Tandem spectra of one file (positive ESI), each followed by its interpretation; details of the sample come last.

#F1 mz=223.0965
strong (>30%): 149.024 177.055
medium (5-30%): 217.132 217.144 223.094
C12H15O4+; most likely C12H14O4 as [M+H]+. No structure assigned. (p = 0.91). Observed at 26.6 min.
Annotated peaks: 223.094: precursor | 177.055: C10H9O3+ (C2H6O lost) | 149.024: C8H5O3+ (C4H10O lost)
Candidates for C12H14O4 [M+H]+, with the chance of each: Diethyl phthalate, CCOC(=O)c1ccccc1C(=O)OCC 0.48 | not listed 0.52

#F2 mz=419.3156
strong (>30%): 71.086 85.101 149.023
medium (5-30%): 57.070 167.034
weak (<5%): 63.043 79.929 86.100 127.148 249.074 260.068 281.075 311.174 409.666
Precursor ion composition C26H43O4+; no structure assigned. Observed at 26.9 min.
Annotated peaks: 167.034: C8H7O4+ | 149.023: C8H5O3+ | 85.101: C6H13+ | 71.086: C5H11+ | 57.070: C4H9+

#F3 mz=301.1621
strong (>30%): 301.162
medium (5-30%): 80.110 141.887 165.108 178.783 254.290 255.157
No confident match or formula. Observed at 27.2 min.

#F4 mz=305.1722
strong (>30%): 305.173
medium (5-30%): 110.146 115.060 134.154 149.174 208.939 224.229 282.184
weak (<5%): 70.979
Unassigned. Observed at 27.3 min.

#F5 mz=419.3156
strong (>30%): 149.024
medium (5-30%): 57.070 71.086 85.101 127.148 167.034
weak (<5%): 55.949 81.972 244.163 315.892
Level 4: C26H43O4+. Observed at 27.6 min.
Annotated peaks: 167.034: C8H7O4+ | 149.024: C8H5O3+ | 127.148: C9H19+ | 85.101: C6H13+ | 71.086: C5H11+ | 57.070: C4H9+

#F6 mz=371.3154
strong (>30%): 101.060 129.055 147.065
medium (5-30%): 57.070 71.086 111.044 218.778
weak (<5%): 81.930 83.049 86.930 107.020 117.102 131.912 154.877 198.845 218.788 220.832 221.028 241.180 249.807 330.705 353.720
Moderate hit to Di(2-ethylhexyl) adipate, CCCCC(CC)COC(=O)CCCCC(=O)OCC(CC)CCCC; C22H42O4 as [M+H]+. The formula is firmer than the structure. Observed at 28.5 min.
Annotated peaks: 241.180: C14H25O3+ | 147.065: C6H11O4+ | 129.055: C6H9O3+ | 111.044: C6H7O2+ | 101.060: C5H9O2+ | 71.086: C5H11+ | 57.070: C4H9+

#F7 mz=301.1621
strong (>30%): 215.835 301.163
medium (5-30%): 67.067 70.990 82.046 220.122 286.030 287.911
Unknown. Observed at 33.7 min.

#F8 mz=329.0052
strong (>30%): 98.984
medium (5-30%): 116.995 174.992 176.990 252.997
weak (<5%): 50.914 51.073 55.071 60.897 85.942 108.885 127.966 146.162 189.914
No annotation. Observed at 35.4 min.

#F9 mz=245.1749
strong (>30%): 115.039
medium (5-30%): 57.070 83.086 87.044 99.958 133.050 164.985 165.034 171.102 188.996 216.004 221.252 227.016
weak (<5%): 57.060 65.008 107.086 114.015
C13H25O4+; most likely C13H24O4 as [M+H]+. No structure assigned. (p = 0.98). Observed at 36.6 min.
Annotated peaks: 171.102: C9H15O3+ (C4H10O lost) | 133.050: C5H9O4+ | 115.039: C5H7O3+ | 107.086: C8H11+ | 87.044: C4H7O2+ | 83.086: C6H11+ | 57.070: C4H9+

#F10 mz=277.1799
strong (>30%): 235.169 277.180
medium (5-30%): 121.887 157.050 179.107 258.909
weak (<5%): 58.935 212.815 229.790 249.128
Ion formula C17H25O3+; adduct and structure open. (p = 0.94). Observed at 37.7 min.
Annotated peaks: 277.180: precursor | 235.169: C15H23O2+ (C2H2O lost) | 179.107: C11H15O2+ (C6H10O lost)

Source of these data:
Sample: method: laboratory 24; run type: pooled QC
Dataset: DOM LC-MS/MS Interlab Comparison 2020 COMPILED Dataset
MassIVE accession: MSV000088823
